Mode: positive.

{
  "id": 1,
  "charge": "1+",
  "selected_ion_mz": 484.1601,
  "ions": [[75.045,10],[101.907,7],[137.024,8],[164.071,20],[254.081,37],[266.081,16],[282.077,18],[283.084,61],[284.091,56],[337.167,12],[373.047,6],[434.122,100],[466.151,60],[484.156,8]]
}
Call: Best ion formula, uncertain: C25H26NO9+. Observed at 3.7 min.
Annotated peaks: 75.045: C3H7O2+; 137.024: C7H5O3+; 164.071: C9H10NO2+; 254.081: C15H12NO3+; 266.081: C16H12NO3+; 282.077: C16H12NO4+; 283.084: C16H13NO4+•; 284.091: C16H14NO4+; 337.167: C21H23NO3+•; 434.122: C24H20NO7+; 466.151: C25H24NO8+; 484.156: precursor

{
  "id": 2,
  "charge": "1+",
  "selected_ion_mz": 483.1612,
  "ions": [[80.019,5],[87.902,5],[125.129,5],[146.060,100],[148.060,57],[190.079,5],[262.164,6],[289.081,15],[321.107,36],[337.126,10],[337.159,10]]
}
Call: C21H27N2O11+; most likely C21H26N2O11 as [M+H]+. No structure assigned. Class: Carboxylic acids and derivatives. Observed at 3.9 min.
Structure candidates for C21H26N2O11 [M+H]+, most likely first: O=C(O)CCC(NC(=O)Cc1c[nH]c2cc(OC3OC(CO)C(O)C(O)C3O)ccc12)C(=O)O (in silico), p=6%; O=C(O)CCC(NC(=O)Cc1c[nH]c2ccc(OC3OC(CO)C(O)C(O)C3O)cc12)C(=O)O (in silico), p=6%; not listed, p=88%
Annotated peaks: 146.060: C9H8NO+; 148.060: C5H10NO4+; 289.081: C14H13N2O5+; 321.107: C15H17N2O6+; 337.126: C12H21N2O9+

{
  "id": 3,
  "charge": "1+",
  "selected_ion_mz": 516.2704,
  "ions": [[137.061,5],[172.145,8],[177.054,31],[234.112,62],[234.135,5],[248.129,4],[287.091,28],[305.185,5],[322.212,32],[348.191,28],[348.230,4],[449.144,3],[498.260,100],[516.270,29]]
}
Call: C27H38N3O7+; most likely C27H37N3O7 as [M+H]+. No structure assigned. Observed at 3.9 min.
Structure candidates for C27H37N3O7 [M+H]+, most likely first: COc1cc(C=CC(=O)NCCCNCCCCNC(=O)CC(O)c2ccc(O)c(OC)c2)ccc1O (in silico), p=7%; COc1cc(C=CC(=O)NCCCCNCCCNC(=O)CC(O)c2ccc(O)c(OC)c2)ccc1O (in silico), p=7%; not listed, p=86%
Annotated peaks: 137.061: C8H9O2+; 172.145: C8H18N3O+; 177.054: C10H9O3+; 234.112: C13H16NO3+; 234.135: C10H20NO5+; 248.129: C14H18NO3+; 287.091: C16H15O5+; 305.185: C17H25N2O3+; 322.212: C17H28N3O3+; 348.191: C18H26N3O4+; 498.260: C27H36N3O6+; 516.270: precursor

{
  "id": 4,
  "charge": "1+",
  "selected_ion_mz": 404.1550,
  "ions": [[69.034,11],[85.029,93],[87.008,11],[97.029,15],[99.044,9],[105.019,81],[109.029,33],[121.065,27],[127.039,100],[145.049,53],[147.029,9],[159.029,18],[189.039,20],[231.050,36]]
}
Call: Level 3: related to the [M+NH4]+ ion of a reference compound, Cc1cc(OC2OC(COC(=O)CC(=O)O)C(O)C(O)C2O)c(C(C)C)cc1O, with -C2H4 (-28.0313 Da). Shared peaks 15, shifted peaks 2. Likely C17H22O10, observed as [M+NH4]+. The scaffold is a hypothesis. Observed at 3.9 min.
Annotated peaks: 69.034: C4H5O+; 85.029: C4H5O2+; 87.008: C3H3O3+; 97.029: C5H5O2+; 99.044: C5H7O2+; 105.019: C3H5O4+; 109.029: C6H5O2+; 121.065: C8H9O+; 127.039: C6H7O3+; 145.049: C6H9O4+; 147.029: C5H7O5+; 159.029: C6H7O5+; 189.039: C7H9O6+; 231.050: C9H11O7+

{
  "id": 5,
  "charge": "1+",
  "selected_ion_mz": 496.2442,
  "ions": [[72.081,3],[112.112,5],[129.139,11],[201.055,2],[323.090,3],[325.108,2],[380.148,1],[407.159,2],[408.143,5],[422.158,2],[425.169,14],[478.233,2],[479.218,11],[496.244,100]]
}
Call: C27H34N3O6+; most likely C27H33N3O6 as [M+H]+. No structure assigned. Observed at 4.1 min.
Structure candidates for C27H33N3O6 [M+H]+, most likely first: COc1ccc2cc1Oc1cc(cc(OC)c1O)C=CC(=O)NCCCCNCCCNC(=O)C=C2, p=11%; COc1cc2cc(OC)c1C=CC(=O)NCCCCNCCCNC(=O)C=Cc1ccc(O)c(c1)O2, p=9%; COc1c2ccc(c1OC)Oc1cc(ccc1O)C=CC(=O)NCCCNCCCCNC(=O)C=C2, p=8%; not listed, p=72%
Annotated peaks: 72.081: C4H10N+; 112.112: C7H14N+; 129.139: C7H17N2+; 201.055: C12H9O3+; 323.090: C17H13N3O4+•; 325.108: C19H17O5+; 380.148: C22H22NO5+; 407.159: C23H23N2O5+; 408.143: C23H22NO6+; 422.158: C24H24NO6+; 425.169: C23H25N2O6+; 478.233: C27H32N3O5+; 479.218: C27H31N2O6+; 496.244: precursor

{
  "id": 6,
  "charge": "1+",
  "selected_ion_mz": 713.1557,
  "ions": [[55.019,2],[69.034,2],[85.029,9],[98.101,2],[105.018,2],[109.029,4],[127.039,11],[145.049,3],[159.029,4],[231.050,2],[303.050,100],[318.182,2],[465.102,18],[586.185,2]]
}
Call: C30H33O20+; most likely C30H32O20 as [M+H]+. No structure assigned. Observed at 4.2 min.
Structure candidates for C30H32O20 [M+H]+, most likely first: O=C(O)CC(=O)OCC1OC(Oc2c(-c3ccc(OC4OC(CO)C(O)C(O)C4O)c(O)c3)oc3cc(O)cc(O)c3c2=O)C(O)C(O)C1O, p=13%; O=C(O)CC(=O)OCC1OC(OCC2OC(Oc3c(-c4ccc(O)c(O)c4)oc4cc(O)cc(O)c4c3=O)C(O)C(O)C2O)C(O)C(O)C1O (in silico), p=11%; O=C(O)CC(=O)OCC1OC(Oc2c(-c3ccc(O)c(OC4OC(CO)C(O)C(O)C4O)c3)oc3cc(O)cc(O)c3c2=O)C(O)C(O)C1O (in silico), p=3%; not listed, p=73%
Annotated peaks: 85.029: C4H5O2+; 109.029: C6H5O2+; 127.039: C6H7O3+; 159.029: C6H7O5+; 303.050: C15H11O7+; 465.102: C21H21O12+

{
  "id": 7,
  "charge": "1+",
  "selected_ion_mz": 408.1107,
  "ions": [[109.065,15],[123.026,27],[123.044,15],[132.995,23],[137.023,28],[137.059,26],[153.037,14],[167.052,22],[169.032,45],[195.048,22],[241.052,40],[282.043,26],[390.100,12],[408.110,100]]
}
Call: Level 4: C19H21NO7S | [M+H]+. Observed at 4.3 min.
Annotated peaks: 109.065: C7H9O+; 123.026: C7H7S+; 123.044: C7H7O2+; 132.995: C4H5O3S+; 137.023: C7H5O3+; 137.059: C8H9O2+; 153.037: C8H9OS+; 167.052: C9H11OS+; 169.032: C8H9O2S+; 195.048: C10H11O2S+; 282.043: C12H12NO5S+; 390.100: C19H20NO6S+; 408.110: precursor

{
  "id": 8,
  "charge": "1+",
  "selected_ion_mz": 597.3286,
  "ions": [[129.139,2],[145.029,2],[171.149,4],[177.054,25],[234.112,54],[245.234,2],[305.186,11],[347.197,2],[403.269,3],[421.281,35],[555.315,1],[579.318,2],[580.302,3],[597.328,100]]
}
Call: C32H45N4O7+; most likely C32H44N4O7 as [M+H]+. No structure assigned. Observed at 4.5 min.
Structure candidates for C32H44N4O7 [M+H]+, most likely first: COc1cc(C=CC(=O)NCCCNCCCCN(CCCNC(C)=O)C(=O)C=Cc2ccc(O)c(OC)c2)ccc1O (in silico), p=15%; COc1cc(C=CC(=O)NCCCNCCCCNCCCNC(=O)C=Cc2ccc(OC(C)=O)c(OC)c2)ccc1O (in silico), p=3%; not listed, p=82%
Annotated peaks: 129.139: C7H17N2+; 171.149: C9H19N2O+; 177.054: C10H9O3+; 234.112: C13H16NO3+; 305.186: C17H25N2O3+; 347.197: C19H27N2O4+; 421.281: C22H37N4O4+; 580.302: C32H42N3O7+; 597.328: precursor

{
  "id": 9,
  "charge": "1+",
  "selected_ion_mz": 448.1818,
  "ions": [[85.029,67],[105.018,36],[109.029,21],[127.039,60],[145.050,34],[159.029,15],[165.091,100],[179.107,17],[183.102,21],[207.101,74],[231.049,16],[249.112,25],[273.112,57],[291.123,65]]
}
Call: C19H30NO11+; most likely C19H26O11 as [M+NH4]+. No structure assigned. Observed at 4.6 min.
Annotated peaks: 85.029: C4H5O2+; 105.018: C3H5O4+; 109.029: C6H5O2+; 127.039: C6H7O3+; 145.050: C6H9O4+; 159.029: C6H7O5+; 165.091: C10H13O2+; 179.107: C11H15O2+; 183.102: C10H15O3+; 207.101: C12H15O3+; 231.049: C9H11O7+; 249.112: C14H17O4+; 273.112: C16H17O4+; 291.123: C16H19O5+

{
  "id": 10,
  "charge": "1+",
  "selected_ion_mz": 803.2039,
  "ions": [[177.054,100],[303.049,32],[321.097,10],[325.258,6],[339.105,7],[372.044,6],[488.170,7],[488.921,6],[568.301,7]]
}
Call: C37H39O20+; most likely C37H38O20 as [M+H]+. No structure assigned. Class: Flavonoids. Observed at 4.7 min.
Structure candidates for C37H38O20 [M+H]+, most likely first: COc1cc(C=CC(=O)OCC2OC(OC3C(Oc4c(-c5ccc(O)c(O)c5)oc5cc(O)cc(O)c5c4=O)OC(CO)C(O)C3O)C(O)C(O)C2O)ccc1O, p=18%; COc1cc(C=CC(=O)OCC2OC(Oc3c(-c4ccc(O)c(O)c4)oc4cc(O)cc(O)c4c3=O)C(OC3OC(CO)C(O)C(O)C3O)C(O)C2O)ccc1O, p=14%; COc1cc(C=CC(=O)OC2C(Oc3c(-c4ccc(O)c(O)c4)oc4cc(OC5OC(CO)C(O)C(O)C5O)cc(O)c4c3=O)OC(CO)C(O)C2O)ccc1O, p=4%; not listed, p=64%
Annotated peaks: 177.054: C10H9O3+; 303.049: C15H11O7+; 321.097: C16H17O7+

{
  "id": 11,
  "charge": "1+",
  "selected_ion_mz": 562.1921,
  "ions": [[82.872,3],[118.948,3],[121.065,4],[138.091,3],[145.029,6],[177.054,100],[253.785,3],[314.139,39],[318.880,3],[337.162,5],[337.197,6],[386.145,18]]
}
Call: C27H32NO12+; most likely C27H31NO12 as [M+H]+. No structure assigned. Observed at 4.9 min.
Annotated peaks: 145.029: C9H5O2+; 177.054: C10H9O3+; 314.139: C18H20NO4+; 386.145: C17H24NO9+

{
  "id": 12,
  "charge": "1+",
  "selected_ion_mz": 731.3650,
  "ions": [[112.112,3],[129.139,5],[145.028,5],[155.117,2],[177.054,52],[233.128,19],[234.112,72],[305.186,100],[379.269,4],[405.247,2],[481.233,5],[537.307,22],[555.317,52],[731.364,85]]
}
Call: C40H51N4O9+; most likely C40H50N4O9 as [M+H]+. No structure assigned. Observed at 4.9 min.
Structure candidates for C40H50N4O9 [M+H]+, most likely first: COc1cc(C=CC(=O)NCCCNCCCCN(CCCNC(=O)C=Cc2ccc(O)c(OC)c2)C(=O)C=Cc2ccc(O)c(OC)c2)ccc1O (in silico), p=21%; not listed, p=79%
Annotated peaks: 129.139: C7H17N2+; 145.028: C9H5O2+; 177.054: C10H9O3+; 233.128: C13H17N2O2+; 234.112: C13H16NO3+; 305.186: C17H25N2O3+; 379.269: C19H39O7+; 481.233: C27H33N2O6+; 555.317: C30H43N4O6+; 731.364: precursor

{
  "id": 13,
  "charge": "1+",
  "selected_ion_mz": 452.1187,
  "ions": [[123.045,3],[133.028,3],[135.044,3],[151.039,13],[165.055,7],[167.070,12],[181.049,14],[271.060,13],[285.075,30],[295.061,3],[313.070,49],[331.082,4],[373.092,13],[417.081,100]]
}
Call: C20H22NO11+; most likely C20H18O11 as [M+NH4]+. No structure assigned. Observed at 5.0 min.
Annotated peaks: 151.039: C8H7O3+; 165.055: C9H9O3+; 167.070: C9H11O3+; 181.049: C9H9O4+; 271.060: C15H11O5+; 285.075: C16H13O5+; 313.070: C17H13O6+; 373.092: C19H17O8+; 417.081: C20H17O10+

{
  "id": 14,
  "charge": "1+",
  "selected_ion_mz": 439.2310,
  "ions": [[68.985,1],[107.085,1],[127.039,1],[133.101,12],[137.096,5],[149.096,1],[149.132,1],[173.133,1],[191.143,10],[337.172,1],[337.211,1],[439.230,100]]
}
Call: C21H36NaO8+; most likely C21H36O8 as [M+Na]+. No structure assigned. Observed at 5.1 min.
Annotated peaks: 107.085: C8H11+; 127.039: C6H7O3+; 133.101: C10H13+; 137.096: C9H13O+; 149.096: C10H13O+; 149.132: C11H17+; 173.133: C13H17+; 191.143: C13H19O+; 439.230: precursor

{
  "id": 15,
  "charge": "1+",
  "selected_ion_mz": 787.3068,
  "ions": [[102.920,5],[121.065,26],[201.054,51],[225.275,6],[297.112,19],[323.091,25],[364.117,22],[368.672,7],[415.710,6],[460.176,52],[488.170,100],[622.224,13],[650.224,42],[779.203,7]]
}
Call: C42H47N2O13+; most likely C42H46N2O13 as [M+H]+. No structure assigned. Class: Lignan glycosides. Observed at 5.1 min.
Annotated peaks: 121.065: C8H9O+; 201.054: C12H9O3+; 297.112: C18H17O4+; 323.091: C19H15O5+; 364.117: C21H18NO5+; 460.176: C27H26NO6+; 488.170: C28H26NO7+; 622.224: C40H32NO6+; 650.224: C34H36NO12+

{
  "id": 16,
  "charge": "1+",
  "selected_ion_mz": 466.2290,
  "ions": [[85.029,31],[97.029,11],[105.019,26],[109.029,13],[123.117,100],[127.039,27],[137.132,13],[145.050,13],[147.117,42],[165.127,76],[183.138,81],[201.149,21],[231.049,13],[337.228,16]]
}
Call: C20H36NO11+; most likely C20H32O11 as [M+NH4]+. No structure assigned. Observed at 5.3 min.
Annotated peaks: 85.029: C4H5O2+; 97.029: C5H5O2+; 105.019: C3H5O4+; 109.029: C6H5O2+; 123.117: C9H15+; 127.039: C6H7O3+; 137.132: C10H17+; 145.050: C6H9O4+; 147.117: C11H15+; 165.127: C11H17O+; 183.138: C11H19O2+; 201.149: C11H21O3+; 231.049: C9H11O7+

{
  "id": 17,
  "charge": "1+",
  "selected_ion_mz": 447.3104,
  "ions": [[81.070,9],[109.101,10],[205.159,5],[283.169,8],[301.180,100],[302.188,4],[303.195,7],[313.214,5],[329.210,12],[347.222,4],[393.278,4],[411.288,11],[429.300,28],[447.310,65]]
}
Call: Ion formula C27H43O5+; adduct and structure open. Class: Steroids and steroid derivatives. Observed at 5.4 min.
Annotated peaks: 81.070: C6H9+; 109.101: C8H13+; 205.159: C14H21O+; 301.180: C19H25O3+; 303.195: C19H27O3+; 329.210: C21H29O3+; 347.222: C21H31O4+; 393.278: C27H37O2+; 411.288: C27H39O3+; 429.300: C27H41O4+; 447.310: precursor

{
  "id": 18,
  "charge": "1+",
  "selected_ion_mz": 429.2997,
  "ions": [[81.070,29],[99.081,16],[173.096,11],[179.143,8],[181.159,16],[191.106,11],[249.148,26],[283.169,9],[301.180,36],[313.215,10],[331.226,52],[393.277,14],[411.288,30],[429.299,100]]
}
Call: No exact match. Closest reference: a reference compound, CC(C)C(C)CC(O)C(C)(O)C1CCC2(O)C3=CC(=O)C4CC(O)C(O)CC4(C)C3CCC12C ([M+H-2H2O]+ 443.3156), shifted by -14.0157 (-CH2). 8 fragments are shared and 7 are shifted. Ion formula C27H41O4+. The link is tentative. Possibly an in-source product of scan 17. Observed at 5.4 min.
Annotated peaks: 81.070: C6H9+; 99.081: C6H11O+; 173.096: C12H13O+; 179.143: C12H19O+; 181.159: C12H21O+; 249.148: C15H21O3+; 283.169: C19H23O2+; 301.180: C19H25O3+; 313.215: C21H29O2+; 331.226: C21H31O3+; 411.288: C27H39O3+; 429.299: precursor

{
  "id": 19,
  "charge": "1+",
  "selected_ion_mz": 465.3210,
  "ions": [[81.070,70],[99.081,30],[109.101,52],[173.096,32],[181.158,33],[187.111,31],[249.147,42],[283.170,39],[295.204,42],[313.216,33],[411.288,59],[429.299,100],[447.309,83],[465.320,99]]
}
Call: Ion formula C27H45O6+; adduct and structure open. Observed at 5.4 min.
Annotated peaks: 81.070: C6H9+; 99.081: C6H11O+; 109.101: C8H13+; 173.096: C12H13O+; 181.158: C12H21O+; 187.111: C13H15O+; 411.288: C27H39O3+; 429.299: C27H41O4+; 447.309: C27H43O5+; 465.320: precursor

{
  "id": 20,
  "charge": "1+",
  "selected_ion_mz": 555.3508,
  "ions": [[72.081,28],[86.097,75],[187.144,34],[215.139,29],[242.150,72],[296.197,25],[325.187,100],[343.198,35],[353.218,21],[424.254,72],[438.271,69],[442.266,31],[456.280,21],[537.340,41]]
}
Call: C26H47N6O7+; most likely C26H46N6O7 as [M+H]+. No structure assigned. Class: Carboxylic acids and derivatives. Observed at 5.7 min.
Annotated peaks: 72.081: C4H10N+; 86.097: C5H12N+; 187.144: C9H19N2O2+; 215.139: C10H19N2O3+; 242.150: C11H20N3O3+; 296.197: C15H26N3O3+; 325.187: C15H25N4O4+; 343.198: C15H27N4O5+; 353.218: C17H29N4O4+; 424.254: C20H34N5O5+; 438.271: C21H36N5O5+; 442.266: C20H36N5O6+; 456.280: C21H38N5O6+; 537.340: C26H45N6O6+

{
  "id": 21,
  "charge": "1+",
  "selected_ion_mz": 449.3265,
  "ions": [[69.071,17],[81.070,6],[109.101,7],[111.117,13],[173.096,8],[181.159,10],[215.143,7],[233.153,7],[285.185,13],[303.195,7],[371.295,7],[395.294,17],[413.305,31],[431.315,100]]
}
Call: Ion formula C27H45O5+; adduct and structure open. Observed at 5.9 min.
Annotated peaks: 69.071: C5H9+; 81.070: C6H9+; 109.101: C8H13+; 111.117: C8H15+; 173.096: C12H13O+; 181.159: C12H21O+; 215.143: C15H19O+; 233.153: C15H21O2+; 303.195: C19H27O3+; 371.295: C25H39O2+; 395.294: C27H39O2+; 413.305: C27H41O3+; 431.315: C27H43O4+

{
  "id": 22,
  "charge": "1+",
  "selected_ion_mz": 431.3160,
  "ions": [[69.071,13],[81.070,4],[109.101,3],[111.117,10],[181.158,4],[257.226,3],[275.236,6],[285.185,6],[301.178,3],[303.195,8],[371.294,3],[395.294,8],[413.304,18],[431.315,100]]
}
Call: Ion formula C27H43O4+; adduct and structure open. Co-elutes with scan 21, which gives this ion as a fragment: possibly formed in the source. Observed at 5.9 min.
Annotated peaks: 69.071: C5H9+; 81.070: C6H9+; 109.101: C8H13+; 111.117: C8H15+; 181.158: C12H21O+; 257.226: C19H29+; 275.236: C19H31O+; 285.185: C19H25O2+; 303.195: C19H27O3+; 371.294: C25H39O2+; 395.294: C27H39O2+; 413.304: C27H41O3+; 431.315: precursor

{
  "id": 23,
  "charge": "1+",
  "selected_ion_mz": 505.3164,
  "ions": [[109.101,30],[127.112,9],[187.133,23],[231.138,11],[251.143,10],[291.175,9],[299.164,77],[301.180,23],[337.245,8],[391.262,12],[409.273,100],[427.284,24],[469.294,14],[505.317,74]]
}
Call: Ion formula C29H45O7+; adduct and structure open. Observed at 5.9 min.
Annotated peaks: 109.101: C8H13+; 127.112: C8H15O+; 187.133: C10H19O3+; 231.138: C15H19O2+; 251.143: C18H19O+; 299.164: C19H23O3+; 301.180: C19H25O3+; 391.262: C27H35O2+; 409.273: C27H37O3+; 427.284: C27H39O4+; 469.294: C29H41O5+; 505.317: precursor

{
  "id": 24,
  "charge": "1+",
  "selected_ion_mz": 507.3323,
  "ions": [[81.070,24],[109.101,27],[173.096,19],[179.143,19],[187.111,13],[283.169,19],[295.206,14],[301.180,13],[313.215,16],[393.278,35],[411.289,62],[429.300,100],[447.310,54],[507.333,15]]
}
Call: Ion formula C29H47O7+; adduct and structure open. Observed at 6.1 min.
Annotated peaks: 81.070: C6H9+; 109.101: C8H13+; 173.096: C12H13O+; 179.143: C12H19O+; 187.111: C13H15O+; 301.180: C19H25O3+; 313.215: C21H29O2+; 393.278: C27H37O2+; 411.289: C27H39O3+; 429.300: C27H41O4+; 447.310: C27H43O5+; 507.333: precursor

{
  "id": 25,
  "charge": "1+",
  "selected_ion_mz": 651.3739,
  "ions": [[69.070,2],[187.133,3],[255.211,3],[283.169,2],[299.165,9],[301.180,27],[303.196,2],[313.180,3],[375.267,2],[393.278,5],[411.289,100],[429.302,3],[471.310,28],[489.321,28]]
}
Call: Ion formula C35H55O11+; adduct and structure open. Class: Steroids and steroid derivatives. Observed at 6.1 min.
Annotated peaks: 299.165: C19H23O3+; 301.180: C19H25O3+; 393.278: C27H37O2+; 411.289: C27H39O3+; 471.310: C29H43O5+; 489.321: C29H45O6+

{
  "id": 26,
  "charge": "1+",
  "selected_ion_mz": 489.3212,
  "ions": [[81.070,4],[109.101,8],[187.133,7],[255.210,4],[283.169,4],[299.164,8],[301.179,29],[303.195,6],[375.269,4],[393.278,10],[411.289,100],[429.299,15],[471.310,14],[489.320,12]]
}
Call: Ion formula C29H45O6+; adduct and structure open. Class: Steroids and steroid derivatives. Co-elutes with scan 25, which gives this ion as a fragment: possibly formed in the source. Observed at 6.1 min.
Annotated peaks: 81.070: C6H9+; 109.101: C8H13+; 187.133: C10H19O3+; 255.210: C19H27+; 283.169: C19H23O2+; 299.164: C19H23O3+; 301.179: C19H25O3+; 303.195: C19H27O3+; 393.278: C27H37O2+; 411.289: C27H39O3+; 429.299: C27H41O4+; 471.310: C29H43O5+; 489.320: precursor

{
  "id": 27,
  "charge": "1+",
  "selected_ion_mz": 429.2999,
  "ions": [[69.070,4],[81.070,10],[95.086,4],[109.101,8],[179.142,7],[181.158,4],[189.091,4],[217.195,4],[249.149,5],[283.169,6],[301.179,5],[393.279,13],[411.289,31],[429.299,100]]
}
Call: Ion formula C27H41O4+; adduct and structure open. Co-elutes with scan 24, which gives this ion as a fragment: possibly formed in the source. Observed at 6.1 min.
Annotated peaks: 69.070: C5H9+; 81.070: C6H9+; 95.086: C7H11+; 109.101: C8H13+; 179.142: C12H19O+; 181.158: C12H21O+; 189.091: C12H13O2+; 217.195: C16H25+; 249.149: C15H21O3+; 283.169: C19H23O2+; 301.179: C19H25O3+; 393.279: C27H37O2+; 411.289: C27H39O3+; 429.299: precursor

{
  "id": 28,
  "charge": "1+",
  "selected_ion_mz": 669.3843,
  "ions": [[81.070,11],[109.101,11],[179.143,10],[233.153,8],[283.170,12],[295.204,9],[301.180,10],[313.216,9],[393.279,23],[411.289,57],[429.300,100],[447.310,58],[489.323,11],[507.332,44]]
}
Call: Ion formula C35H57O12+; adduct and structure open. Observed at 6.1 min.
Annotated peaks: 81.070: C6H9+; 109.101: C8H13+; 179.143: C12H19O+; 233.153: C15H21O2+; 283.170: C19H23O2+; 295.204: C21H27O+; 301.180: C19H25O3+; 313.216: C21H29O2+; 411.289: C27H39O3+; 429.300: C27H41O4+; 447.310: C27H43O5+; 489.323: C29H45O6+; 507.332: C29H47O7+

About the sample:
Source: Tradescantia spathacea
Instrument: Orbitrap Fusion
This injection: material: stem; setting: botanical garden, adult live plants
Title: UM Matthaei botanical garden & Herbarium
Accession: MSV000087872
